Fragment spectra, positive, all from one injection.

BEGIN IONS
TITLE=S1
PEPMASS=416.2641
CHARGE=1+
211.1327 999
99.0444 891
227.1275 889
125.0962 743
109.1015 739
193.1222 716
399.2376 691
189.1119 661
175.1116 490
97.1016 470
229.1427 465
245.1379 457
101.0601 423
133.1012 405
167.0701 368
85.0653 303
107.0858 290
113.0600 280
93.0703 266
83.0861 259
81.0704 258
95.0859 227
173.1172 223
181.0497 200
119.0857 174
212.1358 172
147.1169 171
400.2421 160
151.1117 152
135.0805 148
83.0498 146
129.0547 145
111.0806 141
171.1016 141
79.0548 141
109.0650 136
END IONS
Likely formula C21H34O7 ([M+NH4]+, ion C21H38NO7+). Confidence 0.85. RT 4.3 min.
Peak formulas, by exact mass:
m/z 79.0548 C6H7+
m/z 81.0704 C6H9+
m/z 83.0498 C5H7O+
m/z 83.0861 C6H11+
m/z 85.0653 C5H9O+
m/z 93.0703 C7H9+
m/z 95.0859 C7H11+
m/z 97.1016 C7H13+
m/z 99.0444 C5H7O2+
m/z 101.0601 C5H9O2+
m/z 107.0858 C8H11+
m/z 109.0650 C7H9O+
m/z 109.1015 C8H13+
m/z 111.0806 C7H11O+
m/z 113.0600 C6H9O2+
m/z 119.0857 C9H11+
m/z 125.0962 C8H13O+
m/z 129.0547 C6H9O3+
m/z 135.0805 C9H11O+
m/z 147.1169 C11H15+
m/z 151.1117 C10H15O+
m/z 167.0701 C9H11O3+
m/z 171.1016 C9H15O3+
m/z 173.1172 C9H17O3+
m/z 175.1116 C12H15O+
m/z 181.0497 C9H9O4+
m/z 189.1119 C9H17O4+
m/z 193.1222 C12H17O2+
m/z 211.1327 C12H19O3+
m/z 227.1275 C12H19O4+ loss of C9H19NO3
m/z 229.1427 C12H21O4+ loss of C9H17NO3
m/z 245.1379 C12H21O5+ loss of C9H17NO2
m/z 399.2376 C21H35O7+ loss of NH3

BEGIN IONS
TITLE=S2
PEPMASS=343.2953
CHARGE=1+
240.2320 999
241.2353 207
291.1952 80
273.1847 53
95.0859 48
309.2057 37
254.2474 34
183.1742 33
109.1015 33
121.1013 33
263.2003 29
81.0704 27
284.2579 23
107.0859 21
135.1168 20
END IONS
Ion formula C19H39N2O3+; adduct and structure open. Class: Carboxylic acids and derivatives. Confidence 1.00. RT 4.5 min.
Peak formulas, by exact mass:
m/z 95.0859 C7H11+
m/z 240.2320 C15H30NO+ loss of C4H9NO2

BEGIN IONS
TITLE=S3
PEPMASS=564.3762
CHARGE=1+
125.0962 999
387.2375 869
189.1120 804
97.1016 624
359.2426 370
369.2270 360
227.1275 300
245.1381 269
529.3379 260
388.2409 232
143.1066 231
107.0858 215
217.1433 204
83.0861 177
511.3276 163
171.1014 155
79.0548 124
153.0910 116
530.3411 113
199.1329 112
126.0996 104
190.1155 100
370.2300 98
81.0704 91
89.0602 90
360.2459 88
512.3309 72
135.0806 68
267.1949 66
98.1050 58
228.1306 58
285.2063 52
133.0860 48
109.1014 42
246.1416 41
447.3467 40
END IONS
Likely formula C28H50O10 ([M+NH4]+, ion C28H54NO10+). Confidence 0.96. RT 4.7 min.
Peak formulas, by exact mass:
m/z 79.0548 C6H7+
m/z 81.0704 C6H9+
m/z 83.0861 C6H11+
m/z 89.0602 C4H9O2+
m/z 97.1016 C7H13+
m/z 107.0858 C8H11+
m/z 109.1014 C8H13+
m/z 125.0962 C8H13O+
m/z 135.0806 C9H11O+
m/z 143.1066 C8H15O2+
m/z 153.0910 C9H13O2+
m/z 171.1014 C9H15O3+
m/z 189.1120 C9H17O4+
m/z 199.1329 C11H19O3+
m/z 217.1433 C11H21O4+
m/z 227.1275 C12H19O4+
m/z 245.1381 C12H21O5+
m/z 267.1949 C16H27O3+
m/z 285.2063 C16H29O4+
m/z 359.2426 C19H35O6+
m/z 387.2375 C20H35O7+ loss of C8H19NO3
m/z 511.3276 C28H47O8+ loss of 2 H2O + NH3
m/z 529.3379 C28H49O9+ loss of H2O + NH3

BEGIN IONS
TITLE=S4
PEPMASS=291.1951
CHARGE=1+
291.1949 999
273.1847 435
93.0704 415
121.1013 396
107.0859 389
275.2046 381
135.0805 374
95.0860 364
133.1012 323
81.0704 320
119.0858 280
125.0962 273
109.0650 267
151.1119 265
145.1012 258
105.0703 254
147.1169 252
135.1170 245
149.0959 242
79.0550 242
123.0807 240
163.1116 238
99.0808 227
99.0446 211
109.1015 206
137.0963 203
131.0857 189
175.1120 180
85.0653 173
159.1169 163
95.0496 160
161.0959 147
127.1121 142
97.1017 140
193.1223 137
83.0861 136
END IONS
Ion formula C18H27O3+; adduct and structure open. Confidence 1.00. RT 4.5 min.
Peak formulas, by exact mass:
m/z 79.0550 C6H7+
m/z 81.0704 C6H9+
m/z 83.0861 C6H11+
m/z 85.0653 C5H9O+
m/z 93.0704 C7H9+ loss of C11H18O3
m/z 95.0496 C6H7O+ loss of C12H20O2
m/z 95.0860 C7H11+ loss of C11H16O3
m/z 97.1017 C7H13+ loss of C11H14O3
m/z 99.0446 C5H7O2+ loss of C13H20O
m/z 99.0808 C6H11O+ loss of C12H16O2
m/z 105.0703 C8H9+ loss of C10H18O3
m/z 107.0859 C8H11+ loss of C10H16O3
m/z 109.0650 C7H9O+ loss of C11H18O2
m/z 109.1015 C8H13+ loss of C10H14O3
m/z 119.0858 C9H11+ loss of C9H16O3
m/z 121.1013 C9H13+ loss of C9H14O3
m/z 123.0807 C8H11O+ loss of C10H16O2
m/z 125.0962 C8H13O+ loss of C10H14O2
m/z 127.1121 C8H15O+ loss of C10H12O2
m/z 131.0857 C10H11+ loss of C8H16O3
m/z 135.0805 C9H11O+ loss of C9H16O2
m/z 135.1170 C10H15+ loss of C8H12O3
m/z 137.0963 C9H13O+ loss of C9H14O2
m/z 145.1012 C11H13+ loss of C7H14O3
m/z 147.1169 C11H15+ loss of C7H12O3
m/z 149.0959 C10H13O+ loss of C8H14O2
m/z 151.1119 C10H15O+ loss of C8H12O2
m/z 159.1169 C12H15+ loss of C6H12O3
m/z 161.0959 C11H13O+ loss of C7H14O2
m/z 163.1116 C11H15O+ loss of C7H12O2
m/z 175.1120 C12H15O+ loss of C6H12O2
m/z 193.1223 C12H17O2+ loss of C6H10O
m/z 273.1847 C18H25O2+ loss of H2O
m/z 291.1949 precursor

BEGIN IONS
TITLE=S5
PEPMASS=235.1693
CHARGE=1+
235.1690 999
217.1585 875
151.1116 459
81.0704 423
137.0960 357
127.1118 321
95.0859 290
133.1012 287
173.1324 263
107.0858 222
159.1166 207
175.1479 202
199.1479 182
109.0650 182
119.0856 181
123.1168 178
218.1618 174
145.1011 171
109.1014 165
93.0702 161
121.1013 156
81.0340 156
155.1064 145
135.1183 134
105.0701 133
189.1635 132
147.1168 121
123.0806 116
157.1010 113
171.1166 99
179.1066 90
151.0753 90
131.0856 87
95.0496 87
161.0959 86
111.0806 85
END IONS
Likely formula C15H22O2 ([M+H]+, ion C15H23O2+). Confidence 0.85. RT 4.4 min.
Peak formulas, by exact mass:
m/z 81.0340 C5H5O+ loss of C10H18O
m/z 81.0704 C6H9+ loss of C9H14O2
m/z 93.0702 C7H9+ loss of C8H14O2
m/z 95.0496 C6H7O+ loss of C9H16O
m/z 95.0859 C7H11+ loss of C8H12O2
m/z 105.0701 C8H9+ loss of C7H14O2
m/z 107.0858 C8H11+ loss of C7H12O2
m/z 109.0650 C7H9O+ loss of C8H14O
m/z 109.1014 C8H13+ loss of C7H10O2
m/z 111.0806 C7H11O+ loss of C8H12O
m/z 119.0856 C9H11+ loss of C6H12O2
m/z 121.1013 C9H13+ loss of C6H10O2
m/z 123.0806 C8H11O+ loss of C7H12O
m/z 123.1168 C9H15+ loss of C6H8O2
m/z 127.1118 C8H15O+ loss of C7H8O
m/z 131.0856 C10H11+ loss of C5H12O2
m/z 137.0960 C9H13O+ loss of C6H10O
m/z 145.1011 C11H13+ loss of C4H10O2
m/z 147.1168 C11H15+ loss of C4H8O2
m/z 151.0753 C9H11O2+ loss of C6H12
m/z 151.1116 C10H15O+ loss of C5H8O
m/z 155.1064 C9H15O2+ loss of C6H8
m/z 157.1010 C12H13+ loss of C3H10O2
m/z 159.1166 C12H15+ loss of C3H8O2
m/z 161.0959 C11H13O+ loss of C4H10O
m/z 171.1166 C13H15+ loss of C2H8O2
m/z 173.1324 C13H17+ loss of C2H6O2
m/z 175.1479 C13H19+ loss of C2H4O2
m/z 179.1066 C11H15O2+ loss of C4H8
m/z 189.1635 C14H21+ loss of CH2O2
m/z 199.1479 C15H19+ loss of 2 H2O
m/z 217.1585 C15H21O+ loss of H2O
m/z 235.1690 precursor
Chance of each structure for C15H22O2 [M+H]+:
Valerenic acid, CC(=CC1CCC(C)C2CCC(C)=C12)C(=O)O, p=0.22
C=C1CC(C)(OC(C)=O)CCC2=C(C)CCC12, p=0.04
something else, p=0.74

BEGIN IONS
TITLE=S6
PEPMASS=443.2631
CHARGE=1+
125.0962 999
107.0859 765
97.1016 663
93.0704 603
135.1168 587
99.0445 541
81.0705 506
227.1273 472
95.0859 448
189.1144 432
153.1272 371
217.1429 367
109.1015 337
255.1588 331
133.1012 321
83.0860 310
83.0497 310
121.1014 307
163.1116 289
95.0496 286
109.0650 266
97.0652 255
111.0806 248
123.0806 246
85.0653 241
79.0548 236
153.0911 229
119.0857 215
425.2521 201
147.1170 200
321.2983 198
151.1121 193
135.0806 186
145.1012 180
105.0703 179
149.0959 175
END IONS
Ion formula C23H39O8+; adduct and structure open. Possibly formed in the source. Confidence 0.99. RT 4.5 min.
Peak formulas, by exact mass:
m/z 79.0548 C6H7+
m/z 81.0705 C6H9+
m/z 83.0497 C5H7O+
m/z 83.0860 C6H11+
m/z 85.0653 C5H9O+
m/z 93.0704 C7H9+
m/z 95.0496 C6H7O+
m/z 95.0859 C7H11+
m/z 97.0652 C6H9O+
m/z 97.1016 C7H13+
m/z 99.0445 C5H7O2+
m/z 105.0703 C8H9+
m/z 107.0859 C8H11+
m/z 109.0650 C7H9O+
m/z 109.1015 C8H13+
m/z 111.0806 C7H11O+
m/z 119.0857 C9H11+
m/z 121.1014 C9H13+
m/z 123.0806 C8H11O+
m/z 125.0962 C8H13O+
m/z 135.0806 C9H11O+
m/z 135.1168 C10H15+
m/z 145.1012 C11H13+
m/z 147.1170 C11H15+
m/z 149.0959 C10H13O+
m/z 151.1121 C10H15O+
m/z 153.0911 C9H13O2+
m/z 153.1272 C10H17O+
m/z 163.1116 C11H15O+
m/z 217.1429 C11H21O4+
m/z 227.1273 C12H19O4+
m/z 255.1588 C14H23O4+ loss of C9H16O4
m/z 425.2521 C23H37O7+ loss of H2O

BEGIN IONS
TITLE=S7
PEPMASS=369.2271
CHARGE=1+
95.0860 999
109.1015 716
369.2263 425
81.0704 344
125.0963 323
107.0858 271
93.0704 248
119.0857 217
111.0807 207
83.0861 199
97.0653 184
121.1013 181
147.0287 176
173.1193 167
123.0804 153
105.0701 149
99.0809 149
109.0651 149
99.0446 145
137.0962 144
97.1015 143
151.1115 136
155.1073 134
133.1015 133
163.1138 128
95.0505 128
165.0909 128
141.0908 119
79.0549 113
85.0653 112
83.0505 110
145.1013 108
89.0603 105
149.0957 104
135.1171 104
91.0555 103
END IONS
Ion formula C20H33O6+; adduct and structure open. Another ion of the same compound would help confirm this. Confidence 0.97. RT 4.5 min.
Peak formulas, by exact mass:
m/z 79.0549 C6H7+
m/z 81.0704 C6H9+
m/z 83.0861 C6H11+
m/z 85.0653 C5H9O+
m/z 89.0603 C4H9O2+
m/z 93.0704 C7H9+
m/z 95.0860 C7H11+
m/z 97.0653 C6H9O+
m/z 97.1015 C7H13+
m/z 99.0446 C5H7O2+
m/z 99.0809 C6H11O+
m/z 105.0701 C8H9+
m/z 107.0858 C8H11+
m/z 109.0651 C7H9O+
m/z 109.1015 C8H13+
m/z 111.0807 C7H11O+
m/z 119.0857 C9H11+
m/z 121.1013 C9H13+
m/z 123.0804 C8H11O+
m/z 125.0963 C8H13O+
m/z 135.1171 C10H15+
m/z 137.0962 C9H13O+
m/z 141.0908 C8H13O2+
m/z 145.1013 C11H13+
m/z 147.0287 C5H7O5+
m/z 149.0957 C10H13O+
m/z 151.1115 C10H15O+
m/z 155.1073 C9H15O2+
m/z 165.0909 C10H13O2+
m/z 369.2263 precursor

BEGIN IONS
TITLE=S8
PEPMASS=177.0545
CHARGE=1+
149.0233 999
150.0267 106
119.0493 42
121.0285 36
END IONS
Ion formula C10H9O3+; adduct and structure open. Confidence 0.96. RT 4.5 min.
Peak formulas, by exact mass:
m/z 119.0493 C8H7O+ loss of C2H2O2
m/z 149.0233 C8H5O3+ loss of C2H4

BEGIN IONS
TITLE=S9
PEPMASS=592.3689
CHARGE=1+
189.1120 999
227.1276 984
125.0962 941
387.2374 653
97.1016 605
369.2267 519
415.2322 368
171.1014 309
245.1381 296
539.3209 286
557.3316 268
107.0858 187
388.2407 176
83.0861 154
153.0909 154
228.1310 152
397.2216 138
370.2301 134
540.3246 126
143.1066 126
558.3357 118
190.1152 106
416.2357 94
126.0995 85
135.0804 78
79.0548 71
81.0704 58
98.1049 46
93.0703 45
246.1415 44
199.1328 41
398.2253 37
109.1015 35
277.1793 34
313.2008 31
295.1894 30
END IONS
Likely formula C29H50O11 ([M+NH4]+, ion C29H54NO11+). Confidence 1.00. RT 4.8 min.
Peak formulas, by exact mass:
m/z 79.0548 C6H7+
m/z 81.0704 C6H9+
m/z 83.0861 C6H11+
m/z 93.0703 C7H9+
m/z 97.1016 C7H13+
m/z 107.0858 C8H11+
m/z 125.0962 C8H13O+
m/z 135.0804 C9H11O+
m/z 143.1066 C8H15O2+
m/z 153.0909 C9H13O2+
m/z 171.1014 C9H15O3+
m/z 189.1120 C9H17O4+
m/z 199.1328 C11H19O3+
m/z 227.1276 C12H19O4+
m/z 245.1381 C12H21O5+
m/z 369.2267 C20H33O6+
m/z 387.2374 C20H35O7+
m/z 415.2322 C21H35O8+ loss of C8H19NO3
m/z 539.3209 C29H47O9+ loss of 2 H2O + NH3
m/z 557.3316 C29H49O10+ loss of H2O + NH3

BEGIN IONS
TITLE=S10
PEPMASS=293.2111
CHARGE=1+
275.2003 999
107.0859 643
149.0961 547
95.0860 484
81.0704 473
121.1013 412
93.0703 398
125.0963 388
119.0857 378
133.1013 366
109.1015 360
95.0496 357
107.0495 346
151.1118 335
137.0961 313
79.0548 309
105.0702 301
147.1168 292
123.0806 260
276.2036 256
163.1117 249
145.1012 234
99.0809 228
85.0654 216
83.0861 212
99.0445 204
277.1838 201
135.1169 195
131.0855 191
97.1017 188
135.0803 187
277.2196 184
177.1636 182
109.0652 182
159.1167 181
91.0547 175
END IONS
Not annotated. RT 4.6 min.

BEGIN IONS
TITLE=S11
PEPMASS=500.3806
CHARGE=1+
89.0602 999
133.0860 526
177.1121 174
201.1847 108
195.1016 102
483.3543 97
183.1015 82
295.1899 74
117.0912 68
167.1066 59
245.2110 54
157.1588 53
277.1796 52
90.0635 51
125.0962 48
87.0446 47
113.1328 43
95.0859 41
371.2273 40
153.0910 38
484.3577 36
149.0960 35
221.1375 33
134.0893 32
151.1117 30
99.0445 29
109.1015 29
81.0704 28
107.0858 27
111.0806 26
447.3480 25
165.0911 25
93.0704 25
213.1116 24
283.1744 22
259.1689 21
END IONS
Likely formula C24H50O9 ([M+NH4]+, ion C24H54NO9+). Class: Organooxygen compounds. Confidence 1.00. RT 4.8 min.
Peak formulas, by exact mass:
m/z 87.0446 C4H7O2+
m/z 89.0602 C4H9O2+
m/z 95.0859 C7H11+
m/z 113.1328 C8H17+
m/z 117.0912 C6H13O2+
m/z 125.0962 C8H13O+
m/z 157.1588 C10H21O+
m/z 167.1066 C10H15O2+
m/z 177.1121 C8H17O4+
m/z 183.1015 C10H15O3+
m/z 195.1016 C11H15O3+
m/z 201.1847 C12H25O2+
m/z 245.2110 C14H29O3+
m/z 371.2273 C16H35O9+ loss of C8H19N
m/z 483.3543 C24H51O9+ loss of NH3
Chance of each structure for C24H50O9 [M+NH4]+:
CCCCCCCCOCCOCCOCCOCCOCCOCCOCCOCCO, p=0.37
something else, p=0.63

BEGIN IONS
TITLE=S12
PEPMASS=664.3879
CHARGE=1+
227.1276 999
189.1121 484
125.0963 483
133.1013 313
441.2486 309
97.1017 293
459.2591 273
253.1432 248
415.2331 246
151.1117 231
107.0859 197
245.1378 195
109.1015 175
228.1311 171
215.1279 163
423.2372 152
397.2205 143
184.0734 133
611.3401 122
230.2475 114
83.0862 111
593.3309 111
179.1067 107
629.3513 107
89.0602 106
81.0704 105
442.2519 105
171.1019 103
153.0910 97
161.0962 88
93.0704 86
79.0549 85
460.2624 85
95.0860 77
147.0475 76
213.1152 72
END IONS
Likely formula C32H54O13 ([M+NH4]+, ion C32H58NO13+). Confidence 0.99. RT 4.8 min.
Peak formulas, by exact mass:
m/z 79.0549 C6H7+
m/z 81.0704 C6H9+
m/z 83.0862 C6H11+
m/z 89.0602 C4H9O2+
m/z 93.0704 C7H9+
m/z 95.0860 C7H11+
m/z 97.1017 C7H13+
m/z 107.0859 C8H11+
m/z 109.1015 C8H13+
m/z 125.0963 C8H13O+
m/z 151.1117 C10H15O+
m/z 153.0910 C9H13O2+
m/z 161.0962 C11H13O+
m/z 171.1019 C9H15O3+
m/z 179.1067 C11H15O2+
m/z 184.0734 C9H12O4+•
m/z 189.1121 C9H17O4+
m/z 215.1279 C11H19O4+
m/z 227.1276 C12H19O4+
m/z 230.2475 C14H32NO+
m/z 245.1378 C12H21O5+
m/z 253.1432 C14H21O4+
m/z 415.2331 C21H35O8+
m/z 441.2486 C23H37O8+
m/z 459.2591 C23H39O9+
m/z 593.3309 C32H49O10+ loss of H9NO3
m/z 629.3513 C32H53O12+ loss of H2O + NH3

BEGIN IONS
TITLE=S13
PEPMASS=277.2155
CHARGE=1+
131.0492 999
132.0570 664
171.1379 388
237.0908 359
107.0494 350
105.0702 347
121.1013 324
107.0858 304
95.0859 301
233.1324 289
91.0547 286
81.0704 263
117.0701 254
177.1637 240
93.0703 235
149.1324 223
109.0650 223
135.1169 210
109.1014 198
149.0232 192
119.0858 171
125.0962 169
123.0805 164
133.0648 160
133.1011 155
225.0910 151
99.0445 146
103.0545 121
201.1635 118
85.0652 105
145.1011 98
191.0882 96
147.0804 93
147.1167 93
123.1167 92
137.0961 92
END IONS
Ion formula C18H29O2+; adduct and structure open. Confidence 1.00. RT 4.4 min.
Peak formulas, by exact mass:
m/z 81.0704 C6H9+ loss of C12H20O2
m/z 85.0652 C5H9O+ loss of C13H20O
m/z 91.0547 C7H7+ loss of C11H22O2
m/z 93.0703 C7H9+ loss of C11H20O2
m/z 95.0859 C7H11+ loss of C11H18O2
m/z 99.0445 C5H7O2+ loss of C13H22
m/z 103.0545 C8H7+ loss of C10H22O2
m/z 105.0702 C8H9+ loss of C10H20O2
m/z 107.0494 C7H7O+ loss of C11H22O
m/z 107.0858 C8H11+ loss of C10H18O2
m/z 109.0650 C7H9O+ loss of C11H20O
m/z 109.1014 C8H13+ loss of C10H16O2
m/z 117.0701 C9H9+ loss of C9H20O2
m/z 119.0858 C9H11+ loss of C9H18O2
m/z 121.1013 C9H13+ loss of C9H16O2
m/z 123.0805 C8H11O+ loss of C10H18O
m/z 123.1167 C9H15+ loss of C9H14O2
m/z 125.0962 C8H13O+ loss of C10H16O
m/z 131.0492 C9H7O+ loss of C9H22O
m/z 132.0570 C9H8O+•
m/z 133.0648 C9H9O+ loss of C9H20O
m/z 135.1169 C10H15+ loss of C8H14O2
m/z 137.0961 C9H13O+ loss of C9H16O
m/z 145.1011 C11H13+ loss of C7H16O2
m/z 147.0804 C10H11O+ loss of C8H18O
m/z 147.1167 C11H15+ loss of C7H14O2
m/z 149.1324 C11H17+ loss of C7H12O2
m/z 171.1379 C10H19O2+ loss of C8H10
m/z 177.1637 C13H21+ loss of C5H8O2
m/z 201.1635 C15H21+ loss of C3H8O2

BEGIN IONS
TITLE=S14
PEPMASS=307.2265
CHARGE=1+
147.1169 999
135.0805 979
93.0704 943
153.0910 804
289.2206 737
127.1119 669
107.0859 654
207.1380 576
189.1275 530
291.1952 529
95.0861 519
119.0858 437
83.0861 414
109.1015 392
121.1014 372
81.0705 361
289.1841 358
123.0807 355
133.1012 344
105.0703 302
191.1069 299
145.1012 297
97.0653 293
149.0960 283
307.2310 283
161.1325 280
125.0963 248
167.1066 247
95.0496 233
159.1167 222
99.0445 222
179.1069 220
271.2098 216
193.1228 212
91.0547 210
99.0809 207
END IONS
Likely formula C19H30O3 ([M+H]+, ion C19H31O3+). Confidence 0.80. RT 4.7 min.
Peak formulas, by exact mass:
m/z 81.0705 C6H9+
m/z 83.0861 C6H11+
m/z 91.0547 C7H7+
m/z 93.0704 C7H9+
m/z 95.0496 C6H7O+
m/z 95.0861 C7H11+
m/z 97.0653 C6H9O+
m/z 99.0445 C5H7O2+
m/z 99.0809 C6H11O+
m/z 105.0703 C8H9+
m/z 107.0859 C8H11+
m/z 109.1015 C8H13+ loss of C11H18O3
m/z 119.0858 C9H11+ loss of C10H20O3
m/z 121.1014 C9H13+ loss of C10H18O3
m/z 123.0807 C8H11O+ loss of C11H20O2
m/z 125.0963 C8H13O+ loss of C11H18O2
m/z 127.1119 C8H15O+ loss of C11H16O2
m/z 135.0805 C9H11O+ loss of C10H20O2
m/z 145.1012 C11H13+ loss of C8H18O3
m/z 147.1169 C11H15+ loss of C8H16O3
m/z 149.0960 C10H13O+ loss of C9H18O2
m/z 153.0910 C9H13O2+ loss of C10H18O
m/z 159.1167 C12H15+ loss of C7H16O3
m/z 161.1325 C12H17+ loss of C7H14O3
m/z 167.1066 C10H15O2+ loss of C9H16O
m/z 179.1069 C11H15O2+ loss of C8H16O
m/z 189.1275 C13H17O+ loss of C6H14O2
m/z 191.1069 C12H15O2+ loss of C7H16O
m/z 193.1228 C12H17O2+ loss of C7H14O
m/z 207.1380 C13H19O2+ loss of C6H12O
m/z 291.1952 C18H27O3+ loss of CH4

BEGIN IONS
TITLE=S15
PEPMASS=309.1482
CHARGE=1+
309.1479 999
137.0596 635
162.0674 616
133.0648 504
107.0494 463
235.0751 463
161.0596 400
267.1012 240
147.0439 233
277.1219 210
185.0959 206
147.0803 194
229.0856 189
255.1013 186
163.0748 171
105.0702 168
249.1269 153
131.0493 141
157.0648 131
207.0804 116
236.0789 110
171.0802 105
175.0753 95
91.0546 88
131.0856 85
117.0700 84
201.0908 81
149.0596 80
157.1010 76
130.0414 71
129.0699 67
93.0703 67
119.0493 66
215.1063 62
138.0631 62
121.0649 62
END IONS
Ion formula C20H21O3+; adduct and structure open. Confidence 0.98. RT 4.5 min.
Peak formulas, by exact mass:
m/z 91.0546 C7H7+
m/z 93.0703 C7H9+
m/z 105.0702 C8H9+
m/z 107.0494 C7H7O+
m/z 117.0700 C9H9+ loss of C11H12O3
m/z 119.0493 C8H7O+ loss of C12H14O2
m/z 121.0649 C8H9O+ loss of C12H12O2
m/z 129.0699 C10H9+ loss of C10H12O3
m/z 130.0414 C9H6O+•
m/z 131.0493 C9H7O+ loss of C11H14O2
m/z 131.0856 C10H11+ loss of C10H10O3
m/z 133.0648 C9H9O+ loss of C11H12O2
m/z 137.0596 C8H9O2+ loss of C12H12O
m/z 147.0439 C9H7O2+ loss of C11H14O
m/z 147.0803 C10H11O+ loss of C10H10O2
m/z 149.0596 C9H9O2+ loss of C11H12O
m/z 157.0648 C11H9O+ loss of C9H12O2
m/z 157.1010 C12H13+ loss of C8H8O3
m/z 161.0596 C10H9O2+ loss of C10H12O
m/z 162.0674 C10H10O2+•
m/z 163.0748 C10H11O2+ loss of C10H10O
m/z 171.0802 C12H11O+ loss of C8H10O2
m/z 175.0753 C11H11O2+ loss of C9H10O
m/z 185.0959 C13H13O+ loss of C7H8O2
m/z 201.0908 C13H13O2+ loss of C7H8O
m/z 207.0804 C15H11O+ loss of C5H10O2
m/z 215.1063 C14H15O2+ loss of C6H6O
m/z 229.0856 C14H13O3+ loss of C6H8
m/z 235.0751 C16H11O2+ loss of C4H10O
m/z 249.1269 C18H17O+ loss of C2H4O2
m/z 255.1013 C16H15O3+ loss of C4H6
m/z 267.1012 C17H15O3+ loss of C3H6
m/z 277.1219 C19H17O2+ loss of CH4O
m/z 309.1479 precursor

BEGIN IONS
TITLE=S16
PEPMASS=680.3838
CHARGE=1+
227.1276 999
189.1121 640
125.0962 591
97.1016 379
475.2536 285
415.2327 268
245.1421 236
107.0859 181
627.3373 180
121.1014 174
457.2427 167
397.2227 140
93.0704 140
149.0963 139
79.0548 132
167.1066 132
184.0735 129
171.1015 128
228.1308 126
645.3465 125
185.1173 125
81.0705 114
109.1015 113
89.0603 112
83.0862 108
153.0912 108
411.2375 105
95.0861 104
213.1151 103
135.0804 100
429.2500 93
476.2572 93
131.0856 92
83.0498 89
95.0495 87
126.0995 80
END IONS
Ion formula C32H58NO14+; adduct and structure open. Confidence 0.97. RT 4.5 min.
Peak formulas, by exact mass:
m/z 79.0548 C6H7+
m/z 81.0705 C6H9+
m/z 83.0498 C5H7O+
m/z 83.0862 C6H11+
m/z 89.0603 C4H9O2+
m/z 93.0704 C7H9+
m/z 95.0495 C6H7O+
m/z 95.0861 C7H11+
m/z 97.1016 C7H13+
m/z 107.0859 C8H11+
m/z 109.1015 C8H13+
m/z 121.1014 C9H13+
m/z 125.0962 C8H13O+
m/z 131.0856 C10H11+
m/z 135.0804 C9H11O+
m/z 149.0963 C10H13O+
m/z 153.0912 C9H13O2+
m/z 167.1066 C10H15O2+
m/z 171.1015 C9H15O3+
m/z 184.0735 C9H12O4+•
m/z 185.1173 C10H17O3+
m/z 189.1121 C9H17O4+
m/z 213.1151 C14H15NO+•
m/z 227.1276 C12H19O4+
m/z 245.1421 C15H19NO2+•
m/z 397.2227 C21H33O7+
m/z 411.2375 C22H35O7+
m/z 415.2327 C21H35O8+
m/z 429.2500 C22H37O8+
m/z 457.2427 C23H37O9+
m/z 475.2536 C23H39O10+
m/z 627.3373 C32H51O12+ loss of 2 H2O + NH3
m/z 645.3465 C32H53O13+ loss of H2O + NH3

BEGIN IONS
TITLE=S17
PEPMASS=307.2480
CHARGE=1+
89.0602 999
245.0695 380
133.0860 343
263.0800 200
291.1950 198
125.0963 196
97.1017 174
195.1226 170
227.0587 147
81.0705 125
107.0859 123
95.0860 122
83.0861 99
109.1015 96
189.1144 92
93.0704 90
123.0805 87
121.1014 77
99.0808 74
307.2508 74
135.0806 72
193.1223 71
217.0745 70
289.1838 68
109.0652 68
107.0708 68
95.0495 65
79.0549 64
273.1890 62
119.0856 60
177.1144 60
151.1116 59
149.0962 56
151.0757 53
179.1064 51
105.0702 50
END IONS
Likely formula C16H34O5 ([M+H]+, ion C16H35O5+). Confidence 0.95. RT 4.8 min.
Peak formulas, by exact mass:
m/z 79.0549 C6H7+
m/z 81.0705 C6H9+
m/z 83.0861 C6H11+
m/z 89.0602 C4H9O2+
m/z 93.0704 C7H9+
m/z 95.0495 C6H7O+
m/z 95.0860 C7H11+
m/z 97.1017 C7H13+
m/z 99.0808 C6H11O+
m/z 105.0702 C8H9+
m/z 107.0708 C4H11O3+
m/z 107.0859 C8H11+
m/z 109.0652 C7H9O+ loss of C9H26O4
m/z 109.1015 C8H13+ loss of C8H22O5
m/z 119.0856 C9H11+ loss of C7H24O5
m/z 121.1014 C9H13+ loss of C7H22O5
m/z 123.0805 C8H11O+ loss of C8H24O4
m/z 125.0963 C8H13O+ loss of C8H22O4
m/z 135.0806 C9H11O+ loss of C7H24O4
m/z 149.0962 C10H13O+ loss of C6H22O4
m/z 151.1116 C10H15O+ loss of C6H20O4
m/z 195.1226 C8H19O5+ loss of C8H16
m/z 307.2508 precursor
Chance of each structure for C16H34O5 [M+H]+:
CCCCCCCCOCCOCCOCCOCCO, p=0.34
something else, p=0.66

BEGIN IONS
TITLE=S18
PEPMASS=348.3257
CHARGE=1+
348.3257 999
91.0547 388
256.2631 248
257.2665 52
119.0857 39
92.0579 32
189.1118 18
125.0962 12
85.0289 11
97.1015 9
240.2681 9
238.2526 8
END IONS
Ion formula C23H42NO+; adduct and structure open. Class: Benzene and substituted derivatives. Confidence 1.00. RT 4.4 min.
Peak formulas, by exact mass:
m/z 91.0547 C7H7+
m/z 119.0857 C9H11+
m/z 256.2631 C16H34NO+ loss of C7H8
m/z 348.3257 precursor

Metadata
Listed for the study as a whole: Homo sapiens, environmental samples
MS platform: Orbitrap (Q-Exactive)
Study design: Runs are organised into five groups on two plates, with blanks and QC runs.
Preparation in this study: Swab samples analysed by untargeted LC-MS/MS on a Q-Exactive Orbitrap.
Material: swab
